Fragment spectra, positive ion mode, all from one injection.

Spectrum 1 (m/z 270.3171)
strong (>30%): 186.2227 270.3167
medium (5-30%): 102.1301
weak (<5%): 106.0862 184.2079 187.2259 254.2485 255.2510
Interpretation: Ion formula C18H40N+; adduct and structure open. Confidence 1.00. tR 12.2 min.
Peak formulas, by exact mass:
- 102.1301 C6H16N+
- 184.2079 C12H26N+ (loss of C6H14)
- 186.2227 C12H28N+ (loss of C6H12)
- 270.3167 C18H40N+ precursor

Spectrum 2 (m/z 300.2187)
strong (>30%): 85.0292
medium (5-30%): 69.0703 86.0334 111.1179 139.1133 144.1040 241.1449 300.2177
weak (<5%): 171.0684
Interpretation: Fragments are those of a acylcarnitine. Mass fits CAR 9:1, C16H29NO4, as [M+H]+. tR 4.0 min.
Peak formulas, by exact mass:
- 69.0703 C5H9+
- 85.0292 C4H5O2+
- 111.1179 C8H15+
- 139.1133 C9H15O+
- 144.1040 C7H14NO2+
- 241.1449 C13H21O4+ (loss of C3H9N)
- 300.2177 C16H30NO4+ precursor

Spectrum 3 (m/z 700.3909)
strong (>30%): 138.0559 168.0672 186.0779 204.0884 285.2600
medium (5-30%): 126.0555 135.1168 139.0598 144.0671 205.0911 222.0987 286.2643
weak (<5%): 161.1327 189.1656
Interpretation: Ion formula C35H58NO13+; adduct and structure open. Confidence 0.92. tR 4.3 min.
Peak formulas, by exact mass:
- 126.0555 C6H8NO2+
- 135.1168 C10H15+
- 138.0559 C7H8NO2+
- 144.0671 C6H10NO3+
- 161.1327 C12H17+
- 168.0672 C8H10NO3+
- 186.0779 C8H12NO4+
- 189.1656 C14H21+
- 204.0884 C8H14NO5+
- 222.0987 C8H16NO6+
- 285.2600 C21H33+

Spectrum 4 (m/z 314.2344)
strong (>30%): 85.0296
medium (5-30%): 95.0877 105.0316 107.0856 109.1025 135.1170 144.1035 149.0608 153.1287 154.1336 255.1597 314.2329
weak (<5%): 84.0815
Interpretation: Fragments are those of a acylcarnitine. Mass fits CAR 10:1, C17H31NO4, as [M+H]+. The chain is known only by its carbons and double bonds. tR 4.4 min.
Peak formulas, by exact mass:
- 84.0815 C5H10N+
- 85.0296 C4H5O2+
- 95.0877 C7H11+
- 107.0856 C8H11+
- 109.1025 C8H13+
- 135.1170 C10H15+
- 144.1035 C7H14NO2+
- 149.0608 C9H9O2+
- 153.1287 C10H17O+
- 255.1597 C14H23O4+ (loss of C3H9N)
- 314.2329 C17H32NO4+ precursor

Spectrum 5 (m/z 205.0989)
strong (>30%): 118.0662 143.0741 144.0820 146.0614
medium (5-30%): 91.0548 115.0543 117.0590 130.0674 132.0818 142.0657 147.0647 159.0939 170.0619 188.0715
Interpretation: Tryptophan, C11H12N2O2, [M+H]+, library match (level 2). SMILES NC(Cc1c[nH]c2ccccc12)C(=O)O. tR 0.9 min.
Peak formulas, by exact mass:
- 91.0548 C7H7+
- 115.0543 C9H7+ (loss of C2H6N2O2)
- 118.0662 C8H8N+ (piece *c1c[nH]c2ccccc12)
- 130.0674 C9H8N+ indolylmethyl (quinolinium)
- 132.0818 C9H10N+ (piece *Cc1c[nH]c2ccccc12)
- 142.0657 C10H8N+ (loss of CH5NO2)
- 144.0820 C10H10N+ (loss of CH3NO2)
- 146.0614 C9H8NO+ (loss of C2H5NO)
- 159.0939 C10H11N2+ tryptophan immonium
- 170.0619 C11H8NO+ (loss of H2O + NH3)
- 188.0715 C11H10NO2+ (loss of NH3)

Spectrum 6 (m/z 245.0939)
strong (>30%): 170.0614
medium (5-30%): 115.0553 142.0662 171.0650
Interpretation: Likely formula C13H12N2O3 ([M+H]+, ion C13H13N2O3+). Class: Carboxylic acids and derivatives. Confidence 1.00. tR 3.8 min.
Peak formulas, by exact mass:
- 115.0553 C9H7+
- 142.0662 C10H8N+
- 170.0614 C11H8NO+ (loss of C2H5NO2)
Possible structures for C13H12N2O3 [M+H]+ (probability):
- Indolyl-3-acryloylglycine, O=C(O)CNC(=O)C=Cc1c[nH]c2ccccc12, p=30%
- 2-[3-(1H-indol-2-yl)prop-2-enoylamino]acetic acid, O=C(O)CNC(=O)C=Cc1cc2ccccc2[nH]1, p=18%
- something else, p=52%

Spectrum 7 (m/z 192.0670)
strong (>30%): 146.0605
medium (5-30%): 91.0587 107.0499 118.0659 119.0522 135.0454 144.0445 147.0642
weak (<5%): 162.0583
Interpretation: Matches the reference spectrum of 5-hydroxyindole-3-acetic acid. Formula C10H9NO3, ion [M+H]+, structure O=C(O)Cc1c[nH]c2ccc(O)cc12. tR 1.5 min.
Peak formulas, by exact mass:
- 118.0659 C8H8N+ (loss of C2H2O3)
- 146.0605 C9H8NO+ (loss of CH2O2)

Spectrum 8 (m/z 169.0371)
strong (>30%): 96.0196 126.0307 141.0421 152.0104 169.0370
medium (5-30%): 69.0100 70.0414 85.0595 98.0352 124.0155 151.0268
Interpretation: [M+H]+, C5H4N4O3, O=c1[nH]c(=O)c2[nH]c(=O)[nH]c2[nH]1, Uric acid [level 2]. tR 0.3 min.
Peak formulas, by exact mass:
- 69.0100 C2HN2O+
- 96.0196 C3H2N3O+ (loss of C2H3NO2)
- 98.0352 C3H4N3O+ (loss of C2HNO2)
- 124.0155 C4H2N3O2+ (loss of CH3NO)
- 126.0307 C4H4N3O2+ (loss of HNCO)
- 141.0421 C4H5N4O2+ (loss of CO)
- 151.0268 C5H3N4O2+ (loss of H2O)
- 169.0370 C5H5N4O3+ precursor

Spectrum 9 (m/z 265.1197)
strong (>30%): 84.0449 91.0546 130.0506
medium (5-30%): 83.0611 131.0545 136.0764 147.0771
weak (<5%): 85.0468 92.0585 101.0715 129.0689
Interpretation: [M+H]+, C13H16N2O4, O=C(Cc1ccccc1)NC(CCC(N)=O)C(=O)O, Phenylacetylglutamine [level 2]. tR 2.0 min.
Peak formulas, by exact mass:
- 83.0611 C4H7N2+
- 84.0449 C4H6NO+
- 91.0546 C7H7+ benzyl/tropylium
- 101.0715 C4H9N2O+
- 129.0689 C10H9+
- 130.0506 C5H8NO3+ (piece *C(CCC(N)=O)C(=O)O)
- 136.0764 C8H10NO+ (piece *NC(=O)Cc1ccccc1)
- 147.0771 C5H11N2O3+ (piece *NC(CCC(N)=O)C(=O)O)

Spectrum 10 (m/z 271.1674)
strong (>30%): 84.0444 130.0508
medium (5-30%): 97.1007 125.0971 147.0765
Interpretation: Likely formula C13H22N2O4 ([M+H]+, ion C13H23N2O4+). Confidence 0.94. tR 3.5 min.
Peak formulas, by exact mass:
- 84.0444 C4H6NO+
- 97.1007 C7H13+
- 125.0971 C8H13O+
- 130.0508 C5H8NO3+
- 147.0765 C5H11N2O3+

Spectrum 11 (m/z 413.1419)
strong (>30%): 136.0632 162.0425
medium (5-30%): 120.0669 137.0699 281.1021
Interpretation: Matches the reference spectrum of N6-Threonylcarbamoyladenosine. Formula C15H20N6O8, ion [M+H]+, structure CC(O)C(NC(=O)Nc1ncnc2c1ncn2C1OC(CO)C(O)C1O)C(=O)O. tR 2.3 min.
Peak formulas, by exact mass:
- 120.0669 C4H10NO3+ (piece *NC(C(=O)O)C(C)O)
- 281.1021 C10H13N6O4+ (piece *n1cnc2c(NC(=O)NC(C(=O)O)C(C)O)ncnc21)

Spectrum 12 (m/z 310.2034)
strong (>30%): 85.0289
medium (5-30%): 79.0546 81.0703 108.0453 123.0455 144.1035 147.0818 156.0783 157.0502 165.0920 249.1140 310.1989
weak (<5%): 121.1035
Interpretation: CAR 10:3, C17H27NO4, [M+H]+; acylcarnitine by its class-specific fragments. tR 4.0 min.
Peak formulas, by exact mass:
- 79.0546 C6H7+
- 81.0703 C6H9+
- 85.0289 C4H5O2+
- 108.0453 C6H6NO+
- 121.1035 C9H13+
- 123.0455 C7H7O2+
- 144.1035 C7H14NO2+
- 147.0818 C10H11O+
- 157.0502 C7H9O4+
- 165.0920 C10H13O2+

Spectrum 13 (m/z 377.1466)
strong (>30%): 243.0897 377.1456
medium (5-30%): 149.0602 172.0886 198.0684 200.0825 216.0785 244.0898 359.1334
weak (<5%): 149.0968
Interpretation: Riboflavin, C17H20N4O6, [M+H]+, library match (level 2). SMILES Cc1cc2nc3c(=O)[nH]c(=O)nc-3n(CC(O)C(O)C(O)CO)c2cc1C. tR 2.8 min.
Peak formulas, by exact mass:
- 172.0886 C10H10N3+
- 198.0684 C11H8N3O+
- 200.0825 C11H10N3O+
- 359.1334 C17H19N4O5+ (loss of H2O)
- 377.1456 C17H21N4O6+ precursor

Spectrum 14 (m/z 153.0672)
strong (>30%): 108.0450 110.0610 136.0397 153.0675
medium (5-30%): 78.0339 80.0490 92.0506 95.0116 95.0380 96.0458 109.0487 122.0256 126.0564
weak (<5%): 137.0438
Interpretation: Best structure, with high confidence: N1-Methyl-2-pyridone-5-carboxamide, Cn1cc(C(N)=O)ccc1=O (C7H8N2O2, [M+H]+). Confidence 0.96. tR 0.4 min.
Peak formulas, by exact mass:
- 78.0339 C5H4N+ (loss of C2H5NO2)
- 80.0490 C5H6N+ (loss of C2H3NO2)
- 92.0506 C6H6N+ (loss of CH3NO2)
- 95.0116 C5H3O2+ (loss of C2H6N2)
- 96.0458 C5H6NO+ (loss of C2H3NO)
- 108.0450 C6H6NO+ (loss of CH3NO)
- 110.0610 C6H8NO+ (loss of HNCO)
- 122.0256 C6H4NO2+ (loss of CH5N)
- 126.0564 C6H8NO2+ (loss of HCN)
- 136.0397 C7H6NO2+ (loss of NH3)
- 153.0675 C7H9N2O2+ precursor
Possible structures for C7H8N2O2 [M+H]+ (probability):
- N1-Methyl-2-pyridone-5-carboxamide, Cn1cc(C(N)=O)ccc1=O, p=96%
- something else, p=4%

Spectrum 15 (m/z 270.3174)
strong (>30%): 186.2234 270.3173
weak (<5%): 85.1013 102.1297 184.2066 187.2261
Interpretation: Ion formula C18H40N+; adduct and structure open. Class: Organonitrogen compounds. Confidence 1.00. tR 6.2 min.
Peak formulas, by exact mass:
- 85.1013 C6H13+
- 102.1297 C6H16N+
- 184.2066 C12H26N+ (loss of C6H14)
- 186.2234 C12H28N+ (loss of C6H12)
- 270.3173 C18H40N+ precursor

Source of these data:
Organism or sample type: Homo sapiens
Acquired on: maXis
Preparation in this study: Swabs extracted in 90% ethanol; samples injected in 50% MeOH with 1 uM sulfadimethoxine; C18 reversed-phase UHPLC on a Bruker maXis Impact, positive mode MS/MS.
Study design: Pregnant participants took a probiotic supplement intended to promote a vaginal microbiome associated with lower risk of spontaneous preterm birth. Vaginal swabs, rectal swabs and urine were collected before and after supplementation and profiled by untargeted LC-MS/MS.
Sample: method: C18 RP-UHPLC, positive, Bruker maXis Impact; treatment: after probiotic supplement; material: urine; clinical group: pregnant
Dataset: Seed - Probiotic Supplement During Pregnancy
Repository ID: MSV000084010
